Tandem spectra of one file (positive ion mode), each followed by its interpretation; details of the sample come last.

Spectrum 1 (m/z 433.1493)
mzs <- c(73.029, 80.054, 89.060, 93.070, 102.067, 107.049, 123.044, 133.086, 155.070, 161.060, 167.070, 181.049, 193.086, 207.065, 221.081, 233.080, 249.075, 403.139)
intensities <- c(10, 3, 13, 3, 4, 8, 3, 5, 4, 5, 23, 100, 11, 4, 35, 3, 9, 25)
ann <- c("C3H5O2+", NA, "C4H9O2+", NA, NA, "C7H7O+", NA, "C6H13O3+", "C8H11O3+", "C10H9O2+", "C9H11O3+", "C9H9O4+", "C11H13O3+", NA, "C12H13O4+", NA, NA, "C21H23O8+ (CH2O lost)")
Annotation?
Likely formula C22H24O9 ([M+H]+, ion C22H25O9+). RT = 3.8 min.
Possible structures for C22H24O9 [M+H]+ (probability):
- C=C(C(=O)c1cc(OC)c(O)c(OC)c1)C(CO)C(=O)c1cc(OC)c(O)c(OC)c1, p=18%
- COc1cc(C2OC(=O)C3C(c4cc(OC)c(O)c(OC)c4)OCC23)cc(OC)c1O (in silico), p=9%
- other, p=73%

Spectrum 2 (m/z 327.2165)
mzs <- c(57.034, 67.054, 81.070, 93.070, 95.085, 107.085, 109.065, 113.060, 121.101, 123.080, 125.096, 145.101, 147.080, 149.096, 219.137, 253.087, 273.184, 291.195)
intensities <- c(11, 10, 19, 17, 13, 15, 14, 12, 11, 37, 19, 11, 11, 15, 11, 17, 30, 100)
ann <- c("C3H5O+", "C5H7+", "C6H9+", "C7H9+", "C7H11+", "C8H11+", "C7H9O+", "C6H9O2+", "C9H13+", "C8H11O+", "C8H13O+", "C11H13+", "C10H11O+", "C10H13O+", NA, NA, "C18H25O2+ (3 H2O lost)", "C18H27O3+ (2 H2O lost)")
Annotation?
Likely formula C18H30O5 ([M+H]+, ion C18H31O5+). RT = 3.8 min

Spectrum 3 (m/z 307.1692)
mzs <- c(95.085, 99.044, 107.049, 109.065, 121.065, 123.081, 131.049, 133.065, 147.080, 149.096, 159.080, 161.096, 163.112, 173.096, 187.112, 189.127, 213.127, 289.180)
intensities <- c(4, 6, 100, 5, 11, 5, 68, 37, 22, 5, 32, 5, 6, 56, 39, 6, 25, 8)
ann <- c("C7H11+", "C5H7O2+", "C7H7O+", "C7H9O+", "C8H9O+", "C8H11O+", "C9H7O+", "C9H9O+", "C10H11O+", "C10H13O+", "C11H11O+", "C11H13O+", "C11H15O+", "C12H13O+", "C13H15O+", "C13H17O+", "C15H17O+ (C6H6O lost)", NA)
Which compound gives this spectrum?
The ion is C21H23O2+. RT = 3.8 min

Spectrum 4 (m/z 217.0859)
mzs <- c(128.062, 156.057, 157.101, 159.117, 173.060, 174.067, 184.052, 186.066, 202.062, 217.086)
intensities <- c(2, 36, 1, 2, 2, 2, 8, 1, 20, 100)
ann <- c(NA, "C11H8O+•", NA, NA, "C11H9O2+ (C2H4O lost)", NA, "C12H8O2+•", NA, "C12H10O3+•", "precursor")
What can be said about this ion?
The ion is C13H13O3+. RT = 3.9 min

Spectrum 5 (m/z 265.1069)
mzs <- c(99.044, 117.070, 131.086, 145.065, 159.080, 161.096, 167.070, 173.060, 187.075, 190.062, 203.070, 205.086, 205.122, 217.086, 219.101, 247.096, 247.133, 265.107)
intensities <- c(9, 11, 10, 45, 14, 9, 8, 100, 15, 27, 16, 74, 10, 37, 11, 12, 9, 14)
ann <- c("C5H7O2+", "C9H9+", "C10H11+", "C10H9O+", "C11H11O+", "C11H13O+", "C9H11O3+ (C5H6O2 lost)", "C11H9O2+ (C3H8O3 lost)", "C12H11O2+ (C2H6O3 lost)", "C11H10O3+•", "C12H11O3+ (C2H6O2 lost)", "C12H13O3+ (C2H4O2 lost)", NA, "C13H13O3+ (CH4O2 lost)", "C13H15O3+ (CH2O2 lost)", "C14H15O4+ (H2O lost)", NA, "precursor")
Identity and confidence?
The ion is C14H17O5+. RT = 3.9 min

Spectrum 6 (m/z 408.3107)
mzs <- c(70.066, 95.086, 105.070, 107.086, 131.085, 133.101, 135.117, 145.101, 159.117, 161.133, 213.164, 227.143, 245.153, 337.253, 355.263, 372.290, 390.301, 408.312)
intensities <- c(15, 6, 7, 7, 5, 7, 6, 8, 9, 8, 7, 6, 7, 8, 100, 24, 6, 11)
ann <- c("C4H8N+", "C7H11+", "C8H9+", "C8H11+", "C10H11+", "C10H13+", "C10H15+", "C11H13+", "C12H15+", "C12H17+", "C16H21+", NA, NA, "C24H33O+ (H9NO3 lost)", "C24H35O2+ (2 H2O + NH3 lost)", "C24H38NO2+ (2 H2O lost)", "C24H40NO3+ (H2O lost)", "precursor")
What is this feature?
Likely formula C24H41NO4 ([M+H]+, ion C24H42NO4+). RT = 4.0 min.
Possible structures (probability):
- CC(CCC(=O)O)C1CCC2C3C(O)CC4CC(N)CCC4(C)C3CC(O)C12C as [M+H]+, p=30%
- CC(CCC(=O)O)C1CCC2C3C(O)CC4CCCC(N)C4(C)C3CC(O)C12C as [M+H]+, p=18%
- 3a,7k-chenodeoxy-cholic-acid, CC(CCC(=O)O)C1CCC2C3C(=O)CC4CC(O)CCC4(C)C3CCC12C as [M+NH4]+, p=7%
- CC(CCC(=O)O)C1C(N)CC2C3C(O)CC4CCCCC4(C)C3CC(O)C21C as [M+H]+, p=6%
- Apocholic acid, CC(CCC(=O)O)C1CCC2=C3CCC4CC(O)CCC4(C)C3CC(O)C21C as [M+NH4]+, p=4%
- other, p=35%

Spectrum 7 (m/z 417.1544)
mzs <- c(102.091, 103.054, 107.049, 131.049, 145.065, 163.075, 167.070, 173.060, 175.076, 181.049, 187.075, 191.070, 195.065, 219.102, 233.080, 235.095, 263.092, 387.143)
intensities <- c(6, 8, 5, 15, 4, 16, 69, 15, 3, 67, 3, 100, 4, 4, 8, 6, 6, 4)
ann <- c(NA, "C8H7+", "C7H7O+", "C9H7O+", NA, "C10H11O2+", "C9H11O3+", "C11H9O2+", NA, "C9H9O4+", NA, "C11H11O3+", "C10H11O4+", "C13H15O3+", "C13H13O4+", NA, "C14H15O5+", "C21H23O7+ (CH2O lost)")
Identity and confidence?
The ion is C22H25O8+. Likely class: Furanoid lignans. RT = 4.0 min

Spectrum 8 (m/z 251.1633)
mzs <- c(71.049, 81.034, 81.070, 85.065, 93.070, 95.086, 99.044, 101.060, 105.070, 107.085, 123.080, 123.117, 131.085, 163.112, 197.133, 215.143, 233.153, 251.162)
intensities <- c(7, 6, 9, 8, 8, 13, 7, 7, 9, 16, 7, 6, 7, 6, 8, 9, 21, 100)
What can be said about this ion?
Unknown. RT = 4.1 min

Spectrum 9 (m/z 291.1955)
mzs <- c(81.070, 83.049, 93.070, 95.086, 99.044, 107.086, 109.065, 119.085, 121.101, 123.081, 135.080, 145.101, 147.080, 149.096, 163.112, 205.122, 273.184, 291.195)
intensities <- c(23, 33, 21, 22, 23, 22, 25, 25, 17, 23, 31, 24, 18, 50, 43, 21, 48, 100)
ann <- c("C6H9+", "C5H7O+", "C7H9+", "C7H11+", NA, "C8H11+", "C7H9O+", "C9H11+", "C9H13+", "C8H11O+", "C9H11O+", "C11H13+", "C10H11O+", "C10H13O+", "C11H15O+", NA, "C18H25O2+ (H2O lost)", "precursor")
What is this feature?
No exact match. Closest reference: FA 18:3;O2 ([M+H-H2O]+ 293.2111), shifted by -2.0157 (-H2). Ion formula C18H27O3+. Treat the relationship as a lead only. RT = 4.1 min

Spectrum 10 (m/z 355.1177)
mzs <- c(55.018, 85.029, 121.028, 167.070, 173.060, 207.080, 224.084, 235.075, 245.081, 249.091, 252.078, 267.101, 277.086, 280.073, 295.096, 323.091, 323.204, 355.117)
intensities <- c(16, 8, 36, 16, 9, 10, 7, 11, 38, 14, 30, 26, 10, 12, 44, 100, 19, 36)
ann <- c("C3H3O+", "C4H5O2+", "C7H5O2+", "C9H11O3+", "C11H9O2+", "C15H11O+", NA, "C16H11O2+", "C14H13O4+", "C17H13O2+", "C16H12O3+•", "C17H15O3+ (C3H4O3 lost)", "C18H13O3+ (C2H6O3 lost)", "C17H12O4+•", "C18H15O4+ (C2H4O2 lost)", "C19H15O5+ (CH4O lost)", NA, "precursor")
Annotation?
Likely formula C20H18O6 ([M+H]+, ion C20H19O6+). RT = 4.1 min.
Possible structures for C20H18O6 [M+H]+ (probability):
- COC1=C(c2ccc(O)cc2)C2(CO2)C(OC)(c2ccc(O)cc2)C1=O, p=7%
- 3-Hydroxyterphenyllin, COc1cc(-c2ccc(O)cc2)c(OC)c(O)c1-c1ccc(O)c(O)c1, p=3%
- other, p=90%

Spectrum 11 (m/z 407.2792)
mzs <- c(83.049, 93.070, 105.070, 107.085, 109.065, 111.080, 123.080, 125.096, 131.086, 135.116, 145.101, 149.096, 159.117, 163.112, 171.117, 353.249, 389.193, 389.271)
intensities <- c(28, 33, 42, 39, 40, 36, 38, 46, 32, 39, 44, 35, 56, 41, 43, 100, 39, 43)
ann <- c("C5H7O+", "C7H9+", "C8H9+", "C8H11+", "C7H9O+", "C7H11O+", "C8H11O+", "C8H13O+", "C10H11+", "C10H15+", "C11H13+", "C10H13O+", "C12H15+", "C11H15O+", "C13H15+", "C24H33O2+ (3 H2O lost)", NA, NA)
Identity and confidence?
The ion is best explained as C24H39O5+. RT = 4.1 min

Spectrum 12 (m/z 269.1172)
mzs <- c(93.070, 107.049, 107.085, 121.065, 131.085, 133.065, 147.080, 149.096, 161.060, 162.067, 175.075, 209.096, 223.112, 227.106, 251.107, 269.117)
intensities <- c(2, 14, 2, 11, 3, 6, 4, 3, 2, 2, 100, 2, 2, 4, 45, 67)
ann <- c(NA, "C7H7O+", NA, "C8H9O+", NA, "C9H9O+", "C10H11O+", NA, NA, NA, "C11H11O2+ (C6H6O lost)", NA, NA, NA, "C17H15O2+ (H2O lost)", "precursor")
What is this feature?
The ion is C17H17O3+. RT = 4.1 min

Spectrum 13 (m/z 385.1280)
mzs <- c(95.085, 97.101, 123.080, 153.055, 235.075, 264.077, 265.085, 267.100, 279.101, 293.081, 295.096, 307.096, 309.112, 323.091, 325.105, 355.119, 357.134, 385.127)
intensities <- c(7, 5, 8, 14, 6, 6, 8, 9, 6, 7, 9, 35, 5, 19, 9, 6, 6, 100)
ann <- c("C7H11+", "C7H13+", "C8H11O+", "C8H9O3+", "C16H11O2+", "C17H12O3+•", "C17H13O3+", NA, "C18H15O3+", "C18H13O4+ (C3H8O3 lost)", "C18H15O4+ (C3H6O3 lost)", "C19H15O4+ (C2H6O3 lost)", "C19H17O4+ (C2H4O3 lost)", "C19H15O5+ (C2H6O2 lost)", NA, NA, NA, "precursor")
What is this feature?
The ion is C21H21O7+. RT = 4.2 min

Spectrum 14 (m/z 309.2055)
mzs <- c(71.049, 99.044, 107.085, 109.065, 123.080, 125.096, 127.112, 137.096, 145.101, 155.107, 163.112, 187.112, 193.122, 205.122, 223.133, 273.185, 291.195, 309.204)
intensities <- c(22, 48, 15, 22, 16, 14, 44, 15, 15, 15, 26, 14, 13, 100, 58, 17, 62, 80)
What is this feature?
Unassigned. RT = 4.2 min

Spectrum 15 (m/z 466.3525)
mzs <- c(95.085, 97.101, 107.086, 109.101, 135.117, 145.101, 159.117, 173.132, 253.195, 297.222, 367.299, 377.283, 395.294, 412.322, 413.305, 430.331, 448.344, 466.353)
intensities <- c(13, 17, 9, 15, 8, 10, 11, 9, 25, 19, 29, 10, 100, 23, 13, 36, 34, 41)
ann <- c("C7H11+", "C7H13+", "C8H11+", "C8H13+", "C10H15+", "C11H13+", "C12H15+", "C13H17+", "C19H25+", NA, "C26H39O+ (CH9NO4 lost)", "C27H37O+ (H11NO4 lost)", "C27H39O2+ (H9NO3 lost)", NA, "C27H41O3+ (2 H2O + NH3 lost)", "C27H44NO3+ (2 H2O lost)", NA, "precursor")
Which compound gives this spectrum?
The ion is C27H48NO5+. RT = 4.2 min

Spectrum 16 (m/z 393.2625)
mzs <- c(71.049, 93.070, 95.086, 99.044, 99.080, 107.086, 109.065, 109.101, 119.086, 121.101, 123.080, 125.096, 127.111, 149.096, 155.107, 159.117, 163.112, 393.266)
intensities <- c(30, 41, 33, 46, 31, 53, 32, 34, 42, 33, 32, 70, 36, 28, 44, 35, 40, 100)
ann <- c("C4H7O+", "C7H9+", "C7H11+", "C5H7O2+", "C6H11O+", "C8H11+", "C7H9O+", "C8H13+", "C9H11+", "C9H13+", "C8H11O+", "C8H13O+", "C8H15O+", "C10H13O+", "C9H15O2+", "C12H15+", "C11H15O+", "precursor")
What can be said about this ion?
The ion is C23H37O5+. Another ion of the same compound would help confirm this. RT = 4.2 min

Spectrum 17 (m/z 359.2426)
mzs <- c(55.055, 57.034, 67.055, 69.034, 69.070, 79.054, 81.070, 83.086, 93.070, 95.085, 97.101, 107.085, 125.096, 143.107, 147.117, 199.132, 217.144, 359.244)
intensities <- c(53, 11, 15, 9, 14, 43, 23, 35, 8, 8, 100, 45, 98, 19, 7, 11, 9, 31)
ann <- c("C4H7+", "C3H5O+", "C5H7+", "C4H5O+", "C5H9+", "C6H7+", "C6H9+", "C6H11+", "C7H9+", "C7H11+", "C7H13+", "C8H11+", "C8H13O+", "C8H15O2+", "C11H15+", "C11H19O3+", "C11H21O4+", "precursor")
What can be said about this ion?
The ion is C19H35O6+. Another ion of the same compound would help confirm this. RT = 4.2 min

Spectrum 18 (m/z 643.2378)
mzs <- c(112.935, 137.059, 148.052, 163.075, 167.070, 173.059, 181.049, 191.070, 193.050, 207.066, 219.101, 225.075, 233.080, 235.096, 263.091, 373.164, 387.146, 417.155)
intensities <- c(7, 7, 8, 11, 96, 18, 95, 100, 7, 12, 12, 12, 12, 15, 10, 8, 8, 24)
ann <- c(NA, "C8H9O2+", NA, "C10H11O2+", "C9H11O3+", "C11H9O2+", "C9H9O4+", "C11H11O3+", NA, "C11H11O4+", "C13H15O3+", "C11H13O5+", NA, "C13H15O4+", "C14H15O5+", NA, NA, "C22H25O8+")
What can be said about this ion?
Tentative: HDPP-syringaresinol (C33H38O13, [M+H]+), C12COC(c3cc(OC)c(OC(CO)C(=O)c4cc(OC)c(O)c(OC)c4)c(OC)c3)C1COC2c1cc(OC)c(O)c(OC)c1, or a close isomer. RT = 4.3 min

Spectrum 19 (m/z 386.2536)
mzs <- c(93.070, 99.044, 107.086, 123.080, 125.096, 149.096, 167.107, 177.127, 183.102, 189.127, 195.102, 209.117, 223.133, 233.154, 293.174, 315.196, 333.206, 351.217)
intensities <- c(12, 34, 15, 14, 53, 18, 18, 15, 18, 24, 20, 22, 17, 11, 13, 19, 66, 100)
ann <- c("C7H9+", "C5H7O2+", "C8H11+", "C8H11O+", "C8H13O+", "C10H13O+", "C10H15O2+", "C12H17O+", "C10H15O3+", "C13H17O+", "C11H15O3+", "C12H17O3+", "C13H19O3+", NA, "C17H25O4+ (C3H11NO2 lost)", "C20H27O3+ (H9NO3 lost)", "C20H29O4+ (2 H2O + NH3 lost)", "C20H31O5+ (H2O + NH3 lost)")
Which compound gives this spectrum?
Best ion formula, uncertain: C20H36NO6+. RT = 4.3 min

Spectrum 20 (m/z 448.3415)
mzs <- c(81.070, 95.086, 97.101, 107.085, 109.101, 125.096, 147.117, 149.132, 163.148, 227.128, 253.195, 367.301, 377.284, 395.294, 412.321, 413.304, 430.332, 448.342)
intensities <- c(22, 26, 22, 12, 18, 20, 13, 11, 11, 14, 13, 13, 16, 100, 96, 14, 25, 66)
ann <- c("C6H9+", "C7H11+", "C7H13+", "C8H11+", "C8H13+", "C8H13O+", "C11H15+", "C11H17+", "C12H19+", "C12H19O4+", NA, "C26H39O+ (CH7NO3 lost)", "C27H37O+ (H9NO3 lost)", "C27H39O2+ (2 H2O + NH3 lost)", "C27H42NO2+ (2 H2O lost)", "C27H41O3+ (H2O + NH3 lost)", "C27H44NO3+ (H2O lost)", "precursor")
Best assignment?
The ion is C27H46NO4+. RT = 4.3 min

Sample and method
Source given for the study: environmental samples
MS platform: Q Exactive
Study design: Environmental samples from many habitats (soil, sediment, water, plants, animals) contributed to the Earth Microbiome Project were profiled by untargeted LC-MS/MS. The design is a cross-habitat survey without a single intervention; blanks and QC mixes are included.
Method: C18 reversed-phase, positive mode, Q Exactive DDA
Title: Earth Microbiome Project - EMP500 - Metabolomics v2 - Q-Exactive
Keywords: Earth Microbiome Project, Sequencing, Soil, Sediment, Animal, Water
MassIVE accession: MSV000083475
